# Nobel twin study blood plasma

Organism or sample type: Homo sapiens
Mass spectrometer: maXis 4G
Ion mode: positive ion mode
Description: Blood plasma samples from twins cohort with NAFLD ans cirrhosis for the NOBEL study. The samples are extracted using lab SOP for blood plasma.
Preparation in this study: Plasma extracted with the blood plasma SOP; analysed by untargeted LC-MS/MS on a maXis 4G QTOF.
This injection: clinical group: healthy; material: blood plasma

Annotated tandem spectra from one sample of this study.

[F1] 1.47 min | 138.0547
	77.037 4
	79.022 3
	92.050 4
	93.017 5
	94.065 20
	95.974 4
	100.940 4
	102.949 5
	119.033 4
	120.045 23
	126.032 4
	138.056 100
Ion formula C7H8NO2+; adduct and structure open. Confidence 0.99.
Fragment ions: 92.050 = C6H6N+ (loss of CH2O2); 94.065 = C6H8N+ (loss of CO2); 120.045 = C7H6NO+ (loss of H2O); 138.056 = C7H8NO2+ precursor

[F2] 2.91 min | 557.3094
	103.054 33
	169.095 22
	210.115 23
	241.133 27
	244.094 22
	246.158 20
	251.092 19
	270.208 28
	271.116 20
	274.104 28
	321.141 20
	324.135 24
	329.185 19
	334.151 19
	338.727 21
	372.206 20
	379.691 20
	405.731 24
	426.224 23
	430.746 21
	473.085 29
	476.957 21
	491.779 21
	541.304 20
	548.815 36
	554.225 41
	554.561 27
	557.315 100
Unassigned.

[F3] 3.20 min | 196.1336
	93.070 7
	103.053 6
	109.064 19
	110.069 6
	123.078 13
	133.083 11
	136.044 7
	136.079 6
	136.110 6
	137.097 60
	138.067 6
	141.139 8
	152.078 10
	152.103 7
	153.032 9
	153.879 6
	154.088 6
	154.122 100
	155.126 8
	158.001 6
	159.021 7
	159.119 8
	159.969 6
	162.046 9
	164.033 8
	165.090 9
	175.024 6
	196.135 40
Ion formula C11H18NO2+; adduct and structure open. Confidence 0.96.
Fragment ions: 93.070 = C7H9+ (loss of C4H9NO2); 137.097 = C9H13O+ (loss of C2H5NO); 154.122 = C9H16NO+ (loss of C2H2O); 165.090 = C10H13O2+ (loss of CH5N); 196.135 = C11H18NO2+ precursor

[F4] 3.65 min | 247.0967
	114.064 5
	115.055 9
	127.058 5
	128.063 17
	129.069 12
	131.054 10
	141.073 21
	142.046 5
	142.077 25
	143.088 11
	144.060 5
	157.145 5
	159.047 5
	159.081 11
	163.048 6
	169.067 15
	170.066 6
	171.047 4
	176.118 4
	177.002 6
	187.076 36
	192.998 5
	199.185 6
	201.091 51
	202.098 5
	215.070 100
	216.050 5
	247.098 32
Ion formula C14H15O4+; adduct and structure open. Confidence 1.00.
Fragment ions: 115.055 = C9H7+ (loss of C5H8O4); 128.063 = C10H8+•; 142.077 = C11H10+•; 159.081 = C11H11O+ (loss of C3H4O3); 187.076 = C12H11O2+ (loss of C2H4O2); 201.091 = C13H13O2+ (loss of CH2O2); 215.070 = C13H11O3+ (loss of CH4O); 247.098 = C14H15O4+ precursor

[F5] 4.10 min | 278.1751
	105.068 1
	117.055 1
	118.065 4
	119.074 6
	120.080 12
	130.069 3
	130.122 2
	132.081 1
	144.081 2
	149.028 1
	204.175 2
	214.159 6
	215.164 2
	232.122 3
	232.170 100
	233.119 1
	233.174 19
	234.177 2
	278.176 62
C16H24NO3+; most likely C16H23NO3 as [M+H]+. No structure assigned. Likely class: Carboxylic acids and derivatives. Confidence 0.98.
Fragment ions: 120.080 = C8H10N+ (loss of C8H14O3); 214.159 = C15H20N+ (loss of CH2O2 + H2O); 232.170 = C15H22NO+ (loss of CH2O2); 278.176 = C16H24NO3+ precursor
Possible structures for C16H23NO3 [M+H]+ (probability): CCCCCC(=O)CNC(Cc1ccccc1)C(=O)O (in silico), p=0.18; none of these, p=0.82

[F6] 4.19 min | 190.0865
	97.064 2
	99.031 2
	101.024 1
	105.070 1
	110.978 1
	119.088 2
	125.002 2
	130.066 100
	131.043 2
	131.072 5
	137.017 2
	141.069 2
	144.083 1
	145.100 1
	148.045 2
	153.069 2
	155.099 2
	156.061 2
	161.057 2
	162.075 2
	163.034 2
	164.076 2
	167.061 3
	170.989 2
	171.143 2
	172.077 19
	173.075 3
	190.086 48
C11H12NO2+; most likely C11H11NO2 as [M+H]+. No structure assigned. Likely class: Indoles and derivatives. Confidence 0.96.
Fragment ions: 130.066 = C9H8N+ (loss of C2H4O2); 172.077 = C11H10NO+ (loss of H2O); 190.086 = C11H12NO2+ precursor
Possible structures for C11H11NO2 [M+H]+ (probability): Indole-3-propionic acid, O=C(O)CCc1c[nH]c2ccccc12, p=0.36; none of these, p=0.64

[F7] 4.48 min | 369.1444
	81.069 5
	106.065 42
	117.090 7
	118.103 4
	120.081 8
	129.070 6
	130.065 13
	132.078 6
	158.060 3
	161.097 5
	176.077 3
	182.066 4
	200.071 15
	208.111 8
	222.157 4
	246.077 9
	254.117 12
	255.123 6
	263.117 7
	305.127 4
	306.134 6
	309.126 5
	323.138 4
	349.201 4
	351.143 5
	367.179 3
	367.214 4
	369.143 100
C20H21N2O5+; most likely C20H20N2O5 as [M+H]+. No structure assigned. Confidence 0.76.
Fragment ions: 106.065 = C7H8N+; 117.090 = C6H13O2+; 120.081 = C8H10N+; 129.070 = C10H9+; 130.065 = C9H8N+; 158.060 = C10H8NO+; 161.097 = C11H13O+; 200.071 = C12H10NO2+ (loss of C8H11NO3); 246.077 = C13H12NO4+ (loss of C7H9NO); 254.117 = C16H16NO2+ (loss of C4H5NO3); 263.117 = C17H15N2O+ (loss of C3H6O4); 305.127 = C16H19NO5+•; 369.143 = C20H21N2O5+ precursor
Possible structures for C20H20N2O5 [M+H]+ (probability): COC(=O)CCc1ccc(NC2CC(=O)N(c3ccc(O)cc3)C2=O)cc1, p=0.22; CCOC(=O)C1(C)NC(c2ccco2)C2C(=O)N(c3ccccc3)C(=O)C21, p=0.04; none of these, p=0.74

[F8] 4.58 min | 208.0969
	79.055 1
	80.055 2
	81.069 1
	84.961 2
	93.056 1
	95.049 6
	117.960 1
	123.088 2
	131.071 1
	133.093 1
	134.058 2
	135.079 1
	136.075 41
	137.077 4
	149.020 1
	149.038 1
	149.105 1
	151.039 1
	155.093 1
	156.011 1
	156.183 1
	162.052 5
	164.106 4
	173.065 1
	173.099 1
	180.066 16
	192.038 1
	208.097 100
Ion formula C11H14NO3+; adduct and structure open. Confidence 0.93.
Fragment ions: 95.049 = C6H7O+ (loss of C5H7NO2); 136.075 = C8H10NO+ (loss of C3H4O2); 164.106 = C10H14NO+ (loss of CO2); 180.066 = C9H10NO3+ (loss of C2H4); 208.097 = C11H14NO3+ precursor
Possible structures for C11H13NO3 [M+H]+ (probability): ethyl 4-[formyl(methyl)amino]benzoate, CCOC(=O)c1ccc(N(C)C=O)cc1, p=0.28; ethyl N-(4-formylphenyl)-N-methylcarbamate, CCOC(=O)N(C)c1ccc(C=O)cc1, p=0.04; none of these, p=0.68

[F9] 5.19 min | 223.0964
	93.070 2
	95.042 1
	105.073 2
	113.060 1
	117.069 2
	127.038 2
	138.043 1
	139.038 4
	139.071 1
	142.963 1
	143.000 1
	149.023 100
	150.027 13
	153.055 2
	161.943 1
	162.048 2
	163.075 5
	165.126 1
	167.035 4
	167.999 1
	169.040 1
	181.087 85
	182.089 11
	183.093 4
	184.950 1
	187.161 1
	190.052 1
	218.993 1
Ion formula C12H15O4+; adduct and structure open. Confidence 1.00.
Fragment ions: 149.023 = C8H5O3+ (loss of C4H10O); 163.075 = C10H11O2+ (loss of C2H4O2); 167.035 = C8H7O4+ (loss of C4H8); 181.087 = C10H13O3+ (loss of C2H2O)
Possible structures for C12H16O5 [M+H-H2O]+ (probability): CMPF, CCCc1oc(CCC(=O)O)c(C(=O)O)c1C, p=0.30; none of these, p=0.70

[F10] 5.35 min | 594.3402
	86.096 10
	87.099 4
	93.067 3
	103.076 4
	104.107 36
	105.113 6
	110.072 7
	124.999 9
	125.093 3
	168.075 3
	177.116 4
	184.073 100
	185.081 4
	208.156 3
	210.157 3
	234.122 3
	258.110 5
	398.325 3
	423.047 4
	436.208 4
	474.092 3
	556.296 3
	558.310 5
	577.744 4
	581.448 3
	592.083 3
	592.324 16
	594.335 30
Ion formula C28H53NO10P+; adduct and structure open. Confidence 0.94.
Fragment ions: 86.096 = C5H12N+; 104.107 = C5H14NO+; 124.999 = C2H6O4P+; 184.073 = C5H15NO4P+; 258.110 = C8H21NO6P+; 436.208 = C19H35NO8P+ (loss of C9H18O2); 594.335 = C28H53NO10P+ precursor

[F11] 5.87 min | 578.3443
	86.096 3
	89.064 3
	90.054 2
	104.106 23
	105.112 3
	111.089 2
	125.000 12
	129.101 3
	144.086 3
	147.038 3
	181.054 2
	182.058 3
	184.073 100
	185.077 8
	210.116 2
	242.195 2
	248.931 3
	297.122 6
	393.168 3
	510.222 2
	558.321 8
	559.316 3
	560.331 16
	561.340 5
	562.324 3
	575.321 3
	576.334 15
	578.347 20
C28H53NO9P+; most likely C28H52NO9P as [M+H]+. No structure assigned. Likely class: Glycerophospholipids. Confidence 0.92.
Fragment ions: 104.106 = C5H14NO+; 125.000 = C2H6O4P+; 184.073 = C5H15NO4P+; 578.347 = C28H53NO9P+ precursor

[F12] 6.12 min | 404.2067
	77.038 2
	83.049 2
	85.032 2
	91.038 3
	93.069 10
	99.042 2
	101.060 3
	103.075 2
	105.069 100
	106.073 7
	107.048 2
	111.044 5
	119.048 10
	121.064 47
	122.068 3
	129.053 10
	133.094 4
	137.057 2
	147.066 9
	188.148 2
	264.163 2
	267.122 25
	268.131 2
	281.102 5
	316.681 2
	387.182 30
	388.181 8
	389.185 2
C22H30NO6+; most likely C22H26O6 as [M+NH4]+. No structure assigned. Confidence 0.96.
Fragment ions: 93.069 = C7H9+; 105.069 = C8H9+; 111.044 = C6H7O2+; 121.064 = C8H9O+; 147.066 = C6H11O4+; 267.122 = C14H19O5+ (loss of C8H11NO); 281.102 = C14H17O6+ (loss of C8H13N); 387.182 = C22H27O6+ (loss of NH3)
Possible structures for C22H26O6 [M+NH4]+ (probability): Cc1ccc(C2OC3COC(c4ccc(C)cc4)OC3C(C(O)CO)O2)cc1, p=0.47; Cc1cccc(C2OC3COC(c4cccc(C)c4)OC3C(C(O)CO)O2)c1, p=0.06; Cc1ccccc1C1OC2COC(c3ccccc3C)OC2C(C(O)CO)O1, p=0.05; Cc1ccc(C2OCC(C3OC(c4ccc(C)cc4)OC3C(O)CO)O2)cc1, p=0.04; none of these, p=0.38

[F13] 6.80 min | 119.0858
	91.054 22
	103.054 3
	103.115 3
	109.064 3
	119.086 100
Ion formula C9H11+; adduct and structure open. Confidence 1.00.
Fragment ions: 91.054 = C7H7+ (loss of C2H4); 103.054 = C8H7+ (loss of CH4); 119.086 = C9H11+ precursor

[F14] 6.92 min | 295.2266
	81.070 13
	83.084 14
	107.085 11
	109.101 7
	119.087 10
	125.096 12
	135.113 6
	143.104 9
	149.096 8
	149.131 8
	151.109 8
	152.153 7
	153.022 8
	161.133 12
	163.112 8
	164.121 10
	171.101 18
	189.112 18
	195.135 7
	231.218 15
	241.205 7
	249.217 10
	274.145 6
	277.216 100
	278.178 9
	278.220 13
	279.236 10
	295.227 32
Ion formula C18H31O3+; adduct and structure open. Confidence 1.00.
Fragment ions: 81.070 = C6H9+; 107.085 = C8H11+ (loss of C10H20O3); 109.101 = C8H13+ (loss of C10H18O3); 125.096 = C8H13O+ (loss of C10H18O2); 149.096 = C10H13O+ (loss of C8H18O2); 161.133 = C12H17+ (loss of C6H14O3); 163.112 = C11H15O+ (loss of C7H16O2); 171.101 = C9H15O3+ (loss of C9H16); 277.216 = C18H29O2+ (loss of H2O); 295.227 = C18H31O3+ precursor

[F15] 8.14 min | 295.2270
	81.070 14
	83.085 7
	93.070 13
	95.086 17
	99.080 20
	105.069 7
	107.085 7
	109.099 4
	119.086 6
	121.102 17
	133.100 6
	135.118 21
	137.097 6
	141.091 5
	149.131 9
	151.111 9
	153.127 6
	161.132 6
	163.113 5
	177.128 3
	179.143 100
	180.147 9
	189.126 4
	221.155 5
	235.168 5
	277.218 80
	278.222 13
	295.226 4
Lipid FA 18:3;O (C18H30O3, [M+H]+), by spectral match. (fatty acid).
Fragment ions: 81.070 = C6H9+; 83.085 = C6H11+; 93.070 = C7H9+; 95.086 = C7H11+; 99.080 = C6H11O+ (loss of C12H20O2); 105.069 = C8H9+ (loss of C10H22O3); 107.085 = C8H11+ (loss of C10H20O3); 119.086 = C9H11+ (loss of C9H20O3); 121.102 = C9H13+ (loss of C9H18O3); 137.097 = C9H13O+ (loss of C9H18O2); 141.091 = C8H13O2+ (loss of C10H18O); 151.111 = C10H15O+ (loss of C8H16O2); 161.132 = C12H17+ (loss of C6H14O3); 163.113 = C11H15O+ (loss of C7H16O2); 177.128 = C12H17O+ (loss of C6H14O2); 179.143 = C12H19O+ (loss of C6H12O2); 295.226 = C18H31O3+ precursor

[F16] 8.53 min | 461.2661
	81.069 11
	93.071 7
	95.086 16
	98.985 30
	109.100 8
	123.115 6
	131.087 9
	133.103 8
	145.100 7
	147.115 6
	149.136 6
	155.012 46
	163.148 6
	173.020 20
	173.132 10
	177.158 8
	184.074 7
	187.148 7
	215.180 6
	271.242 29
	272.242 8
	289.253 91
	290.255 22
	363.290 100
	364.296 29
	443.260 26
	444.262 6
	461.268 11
C23H42O7P+; most likely C23H41O7P as [M+H]+. No structure assigned. Likely class: Glycerophospholipids. Confidence 0.97.
Fragment ions: 81.069 = C6H9+; 95.086 = C7H11+; 98.985 = H4O4P+; 163.148 = C12H19+; 173.020 = C3H10O6P+; 173.132 = C13H17+; 187.148 = C14H19+; 215.180 = C16H23+; 271.242 = C20H31+ (loss of C3H11O7P); 289.253 = C20H33O+ (loss of C3H9O6P); 363.290 = C23H39O3+ (loss of H3PO4); 461.268 = C23H42O7P+ precursor

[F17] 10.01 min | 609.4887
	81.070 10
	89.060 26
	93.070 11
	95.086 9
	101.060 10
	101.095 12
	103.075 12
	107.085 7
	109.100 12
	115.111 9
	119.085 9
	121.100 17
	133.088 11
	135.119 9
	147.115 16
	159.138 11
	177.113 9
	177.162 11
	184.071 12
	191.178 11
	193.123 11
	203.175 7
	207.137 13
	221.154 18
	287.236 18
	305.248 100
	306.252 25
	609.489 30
Ion formula C40H65O4+; adduct and structure open. Confidence 1.00.
Fragment ions: 81.070 = C6H9+; 93.070 = C7H9+; 95.086 = C7H11+; 101.060 = C5H9O2+; 101.095 = C6H13O+; 103.075 = C5H11O2+; 107.085 = C8H11+; 109.100 = C8H13+; 115.111 = C7H15O+; 119.085 = C9H11+; 121.100 = C9H13+; 159.138 = C9H19O2+; 193.123 = C12H17O2+; 207.137 = C13H19O2+; 221.154 = C14H21O2+; 287.236 = C20H31O+; 305.248 = C20H33O2+; 609.489 = C40H65O4+ precursor

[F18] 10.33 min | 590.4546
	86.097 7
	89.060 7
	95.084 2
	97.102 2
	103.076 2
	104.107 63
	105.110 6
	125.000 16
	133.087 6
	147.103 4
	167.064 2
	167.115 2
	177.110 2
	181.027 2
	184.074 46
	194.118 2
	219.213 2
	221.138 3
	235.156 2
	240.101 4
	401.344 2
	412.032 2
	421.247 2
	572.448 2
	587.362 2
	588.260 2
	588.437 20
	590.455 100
Ion formula C32H65NO6P+; adduct and structure open. Likely class: Glycerophospholipids. Confidence 0.99.
Fragment ions: 86.097 = C5H12N+; 104.107 = C5H14NO+; 125.000 = C2H6O4P+; 147.103 = C7H15O3+; 184.074 = C5H15NO4P+; 590.455 = C32H65NO6P+ precursor

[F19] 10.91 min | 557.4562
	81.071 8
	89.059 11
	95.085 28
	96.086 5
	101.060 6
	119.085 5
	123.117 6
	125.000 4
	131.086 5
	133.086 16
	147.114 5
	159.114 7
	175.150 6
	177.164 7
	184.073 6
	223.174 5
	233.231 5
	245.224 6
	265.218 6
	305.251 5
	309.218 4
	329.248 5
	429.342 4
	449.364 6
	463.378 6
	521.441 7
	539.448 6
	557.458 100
Ion formula C36H61O4+; adduct and structure open. Confidence 0.92.
Fragment ions: 81.071 = C6H9+; 95.085 = C7H11+; 101.060 = C5H9O2+; 119.085 = C9H11+; 123.117 = C9H15+; 131.086 = C10H11+; 177.164 = C13H21+; 184.073 = C9H12O4+•; 329.248 = C22H33O2+; 449.364 = C28H49O4+ (loss of C8H12); 463.378 = C29H51O4+ (loss of C7H10); 539.448 = C36H59O3+ (loss of H2O); 557.458 = C36H61O4+ precursor

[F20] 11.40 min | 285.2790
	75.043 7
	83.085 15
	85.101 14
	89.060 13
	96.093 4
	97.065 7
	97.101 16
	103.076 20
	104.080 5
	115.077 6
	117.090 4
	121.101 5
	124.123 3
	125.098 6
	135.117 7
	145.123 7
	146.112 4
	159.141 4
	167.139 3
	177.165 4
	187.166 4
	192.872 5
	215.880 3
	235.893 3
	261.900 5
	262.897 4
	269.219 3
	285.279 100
Ion formula C18H37O2+; adduct and structure open. Likely class: Fatty Acyls. Confidence 0.99.
Fragment ions: 75.043 = C3H7O2+; 83.085 = C6H11+; 85.101 = C6H13+; 97.065 = C6H9O+ (loss of C12H28O); 97.101 = C7H13+ (loss of C11H24O2); 103.076 = C5H11O2+ (loss of C13H26); 121.101 = C9H13+ (loss of C9H24O2); 135.117 = C10H15+ (loss of C8H22O2); 285.279 = C18H37O2+ precursor

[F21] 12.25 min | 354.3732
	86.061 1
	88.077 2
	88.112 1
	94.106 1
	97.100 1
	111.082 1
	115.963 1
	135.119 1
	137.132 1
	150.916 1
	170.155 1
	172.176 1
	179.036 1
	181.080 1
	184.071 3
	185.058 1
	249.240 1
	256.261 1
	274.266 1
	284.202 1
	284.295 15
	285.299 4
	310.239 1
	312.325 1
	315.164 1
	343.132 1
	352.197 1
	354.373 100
C23H48NO+; most likely C23H47NO as [M+H]+. No structure assigned. Confidence 0.94.
Fragment ions: 86.061 = C4H8NO+; 88.112 = C5H14N+; 137.132 = C10H17+; 284.295 = C18H38NO+ (loss of C5H10); 354.373 = C23H48NO+ precursor
